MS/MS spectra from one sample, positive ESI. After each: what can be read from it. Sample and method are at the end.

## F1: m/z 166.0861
m/z 103.054 (I=38)[C8H7+] m/z 104.057 (I=5) m/z 120.081 (I=100)[C8H10N+] m/z 121.083 (I=14)
-> Level 2: Phenylalanine | C9H11NO2 | [M+H]+ | NC(Cc1ccccc1)C(=O)O Isomers are not excluded. RT 0.5 min.

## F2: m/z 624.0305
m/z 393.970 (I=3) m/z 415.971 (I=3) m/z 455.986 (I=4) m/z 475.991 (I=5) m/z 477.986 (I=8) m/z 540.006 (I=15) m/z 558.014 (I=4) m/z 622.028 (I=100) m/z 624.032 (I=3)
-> Not annotated. RT 0.9 min.

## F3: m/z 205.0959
m/z 115.054 (I=4)[C9H7+] m/z 117.067 (I=7)[C4H9N2O2+] m/z 118.065 (I=40)[C8H8N+ from *c1c[nH]c2ccccc12] m/z 130.063 (I=7) m/z 132.080 (I=17)[C9H10N+ from *Cc1c[nH]c2ccccc12] m/z 133.085 (I=4) m/z 142.064 (I=16)[C10H8N+] m/z 143.072 (I=20) m/z 144.080 (I=21)[C10H10N+] m/z 145.082 (I=3)
m/z 146.059 (I=100)[C9H8NO+] m/z 147.062 (I=14) m/z 148.069 (I=4) m/z 159.091 (I=15)[C10H11N2+ tryptophan immonium] m/z 170.059 (I=15)[C11H8NO+] m/z 188.070 (I=45)[C11H10NO2+] m/z 189.072 (I=8)
-> C11H12N2O2, seen as [M+H]+. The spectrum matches Tryptophan, NC(Cc1c[nH]c2ccccc12)C(=O)O (MSI level 2). RT 1.0 min.

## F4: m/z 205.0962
m/z 115.053 (I=4) m/z 116.057 (I=4) m/z 118.065 (I=28)[C8H8N+ from *c1c[nH]c2ccccc12] m/z 119.067 (I=3) m/z 130.064 (I=3)[C9H8N+ indolylmethyl (quinolinium)] m/z 132.080 (I=20)[C9H10N+ from *Cc1c[nH]c2ccccc12] m/z 142.064 (I=9) m/z 143.071 (I=8) m/z 144.079 (I=31) m/z 145.083 (I=5)
m/z 146.059 (I=100)[C9H8NO+] m/z 147.061 (I=15) m/z 159.091 (I=15)[C10H11N2+ tryptophan immonium] m/z 160.092 (I=3) m/z 170.061 (I=12)[C11H8NO+] m/z 171.063 (I=4) m/z 188.070 (I=46)[C11H10NO2+] m/z 189.074 (I=4)
-> [M+H]+ of Tryptophan (C11H12N2O2); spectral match. NC(Cc1c[nH]c2ccccc12)C(=O)O Stereochemistry is not determined. RT 1.1 min.

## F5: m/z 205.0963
m/z 115.053 (I=6)[C9H7+] m/z 118.064 (I=41)[C8H8N+ from *c1c[nH]c2ccccc12] m/z 119.067 (I=3) m/z 130.063 (I=4) m/z 132.080 (I=14)[C9H10N+ from *Cc1c[nH]c2ccccc12] m/z 133.083 (I=4) m/z 142.064 (I=11) m/z 143.071 (I=12) m/z 144.080 (I=24)[C10H10N+] m/z 145.083 (I=5)
m/z 146.059 (I=100)[C9H8NO+] m/z 147.062 (I=15) m/z 159.091 (I=21)[C10H11N2+ tryptophan immonium] m/z 160.094 (I=4) m/z 170.059 (I=15)[C11H8NO+] m/z 188.069 (I=39)[C11H10NO2+] m/z 189.072 (I=8)
-> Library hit: Tryptophan; C11H12N2O2; [M+H]+; NC(Cc1c[nH]c2ccccc12)C(=O)O. RT 1.1 min.

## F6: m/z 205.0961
m/z 115.053 (I=3) m/z 118.064 (I=28)[C8H8N+ from *c1c[nH]c2ccccc12] m/z 130.064 (I=5)[C9H8N+ indolylmethyl (quinolinium)] m/z 132.079 (I=15) m/z 142.065 (I=13)[C10H8N+] m/z 143.071 (I=13) m/z 144.079 (I=25) m/z 145.083 (I=4) m/z 146.059 (I=100)[C9H8NO+] m/z 147.063 (I=11)
m/z 159.091 (I=14)[C10H11N2+ tryptophan immonium] m/z 170.058 (I=10) m/z 188.070 (I=37)[C11H10NO2+] m/z 189.072 (I=6)
-> Level 2: Tryptophan | C11H12N2O2 | [M+H]+ | NC(Cc1c[nH]c2ccccc12)C(=O)O. RT 1.2 min.

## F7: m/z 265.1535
m/z 117.032 (I=10) m/z 145.027 (I=46)[C9H5O2+] m/z 146.029 (I=5) m/z 149.058 (I=6) m/z 177.053 (I=100)[C10H9O3+ feruloyl acylium] m/z 178.056 (I=17) m/z 248.126 (I=3)[C14H18NO3+]
-> Feruloylputrescine, C14H20N2O3, [M+H]+, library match (level 2). SMILES COc1cc(C=CC(=O)NCCCCN)ccc1O. RT 2.0 min.

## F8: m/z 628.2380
m/z 106.030 (I=7)[C6H4NO+] m/z 124.039 (I=6)[C6H6NO2+] m/z 131.047 (I=5) m/z 137.059 (I=39)[C8H9O2+] m/z 138.062 (I=11) m/z 151.037 (I=7) m/z 163.073 (I=28) m/z 175.074 (I=100)[C11H11O2+] m/z 176.077 (I=15) m/z 177.053 (I=4)
m/z 189.088 (I=6) m/z 201.084 (I=5) m/z 250.071 (I=4)[C12H12NO5+] m/z 268.080 (I=12)[C12H14NO6+] m/z 325.144 (I=7)[C20H21O4+] m/z 343.153 (I=6)[C20H23O5+] m/z 344.153 (I=4)[C12H26NO10+]
-> Ion formula C32H38NO12+; adduct and structure open. RT 2.8 min.

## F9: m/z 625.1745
m/z 317.065 (I=100)[C16H13O7+] m/z 318.068 (I=18) m/z 540.003 (I=7) m/z 558.012 (I=4) m/z 622.029 (I=40) m/z 623.029 (I=17)
-> Ion formula C28H33O16+; adduct and structure open. RT 3.0 min.

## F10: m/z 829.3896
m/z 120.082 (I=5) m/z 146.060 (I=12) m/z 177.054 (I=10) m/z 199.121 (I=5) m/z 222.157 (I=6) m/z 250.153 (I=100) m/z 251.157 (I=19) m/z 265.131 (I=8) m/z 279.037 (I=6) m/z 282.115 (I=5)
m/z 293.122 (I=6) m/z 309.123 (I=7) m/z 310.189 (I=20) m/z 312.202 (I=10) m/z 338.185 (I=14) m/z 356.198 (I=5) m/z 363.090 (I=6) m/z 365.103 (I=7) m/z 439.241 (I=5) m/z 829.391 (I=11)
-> Unassigned. RT 3.9 min.

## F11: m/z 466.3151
m/z 145.095 (I=6) m/z 156.066 (I=5) m/z 157.098 (I=7) m/z 158.080 (I=18) m/z 159.115 (I=7) m/z 175.149 (I=6)[C13H19+] m/z 183.117 (I=6)[C14H15+] m/z 199.147 (I=12)[C15H19+] m/z 209.133 (I=15)[C16H17+] m/z 213.162 (I=5)[C16H21+]
m/z 227.140 (I=21) m/z 227.178 (I=13)[C17H23+] m/z 229.159 (I=9)[C16H21O+] m/z 241.160 (I=6)[C17H21O+] m/z 241.195 (I=10)[C18H25+] m/z 243.172 (I=5) m/z 263.181 (I=6) m/z 293.221 (I=8) m/z 319.238 (I=27) m/z 320.246 (I=6)
m/z 337.251 (I=64)[C24H33O+] m/z 338.253 (I=17) m/z 412.284 (I=100)[C26H38NO3+] m/z 413.285 (I=15) m/z 414.289 (I=7) m/z 430.291 (I=17) m/z 431.294 (I=6) m/z 450.199 (I=5)
-> [M+H]+ of C26H43NO6. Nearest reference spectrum glycocholic acid, CC(CCC(=O)NCC(=O)O)C1CCC2C3C(O)CC4CC(O)CCC4(C)C3CC(O)C12C; the fit is partial, so an isomer is as likely. RT 4.2 min.

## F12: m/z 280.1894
m/z 150.091 (I=4)[C9H12NO+] m/z 152.106 (I=5)[C9H14NO+] m/z 195.089 (I=8) m/z 224.127 (I=88)[C12H18NO3+] m/z 225.131 (I=12) m/z 226.133 (I=3) m/z 280.190 (I=100)[precursor]
-> Ion C16H26NO3+, likely [M+H]+ of C16H25NO3; structure open. RT 5.8 min.

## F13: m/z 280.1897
m/z 109.101 (I=3) m/z 150.090 (I=6)[C9H12NO+] m/z 152.106 (I=5)[C9H14NO+] m/z 178.121 (I=7) m/z 182.115 (I=4) m/z 195.086 (I=14) m/z 224.128 (I=98)[C12H18NO3+] m/z 225.130 (I=15) m/z 233.132 (I=3) m/z 280.190 (I=100)[precursor]
-> Ion C16H26NO3+, likely [M+H]+ of C16H25NO3; structure open. RT 5.8 min.

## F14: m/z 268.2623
m/z 156.173 (I=5) m/z 184.206 (I=6)[C12H26N+] m/z 226.252 (I=100)[C15H32N+] m/z 227.256 (I=14) m/z 268.263 (I=26)[precursor]
-> Ion formula C17H34NO+; adduct and structure open. RT 6.9 min.
Possible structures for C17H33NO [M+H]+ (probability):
- CCCCC=CCCCCCCCCCNC(C)=O (in silico) (17%)
- none of these (83%)

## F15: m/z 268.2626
m/z 156.174 (I=5)[C10H22N+] m/z 184.203 (I=8) m/z 226.252 (I=100)[C15H32N+] m/z 227.254 (I=18) m/z 268.263 (I=32)[precursor]
-> Ion formula C17H34NO+; adduct and structure open. RT 6.9 min.
Possible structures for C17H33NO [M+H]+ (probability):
- 1-dodecyl-4,4-dimethylazetidin-2-one, CCCCCCCCCCCCN1C(=O)CC1(C)C (11%)
- none of these (89%)

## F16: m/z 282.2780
m/z 170.151 (I=5) m/z 170.190 (I=7)[C11H24N+] m/z 184.167 (I=8) m/z 184.206 (I=8)[C12H26N+] m/z 198.225 (I=7) m/z 212.200 (I=6)[C13H26NO+] m/z 226.217 (I=5)[C14H28NO+] m/z 240.267 (I=100)[C16H34N+] m/z 241.269 (I=38) m/z 282.277 (I=25)[precursor]
-> Ion formula C18H36NO+; adduct and structure open. RT 7.1 min.
Possible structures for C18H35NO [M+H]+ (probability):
- CCCCCCC=CCCCCCCCCNC(C)=O (in silico) (16%)
- none of these (84%)

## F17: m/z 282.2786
m/z 142.158 (I=5)[C9H20N+] m/z 156.172 (I=5) m/z 170.190 (I=10)[C11H24N+] m/z 184.168 (I=5)[C11H22NO+] m/z 184.205 (I=12)[C12H26N+] m/z 185.206 (I=3) m/z 198.185 (I=4) m/z 198.220 (I=6)[C13H28N+] m/z 212.200 (I=4) m/z 226.215 (I=6)[C14H28NO+]
m/z 240.268 (I=100)[C16H34N+] m/z 241.270 (I=22) m/z 282.278 (I=40)[precursor]
-> Ion formula C18H36NO+; adduct and structure open. RT 7.3 min.
Possible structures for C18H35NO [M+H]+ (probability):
- CCCCCCC=CCCCCCCCCNC(C)=O (in silico) (16%)
- none of these (84%)

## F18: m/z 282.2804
m/z 97.100 (I=3) m/z 142.158 (I=3) m/z 156.174 (I=6)[C10H22N+] m/z 170.189 (I=7)[C11H24N+] m/z 184.204 (I=9)[C12H26N+] m/z 198.185 (I=4) m/z 198.220 (I=5) m/z 212.199 (I=4) m/z 226.215 (I=5)[C14H28NO+] m/z 240.268 (I=100)[C16H34N+]
m/z 241.271 (I=19) m/z 282.278 (I=41)[precursor]
-> Ion formula C18H36NO+; adduct and structure open. RT 7.3 min.
Possible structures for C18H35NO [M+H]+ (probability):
- CCCCCCC=CCCCCCCCCNC(C)=O (in silico) (16%)
- none of these (84%)

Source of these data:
Source: Capsicum annuum
Acquired on: maXis
Sample: material: dry fruit; method: maXis QTOF, C18, positive mode
Dataset: 3D Nightshade MaXis
Keywords: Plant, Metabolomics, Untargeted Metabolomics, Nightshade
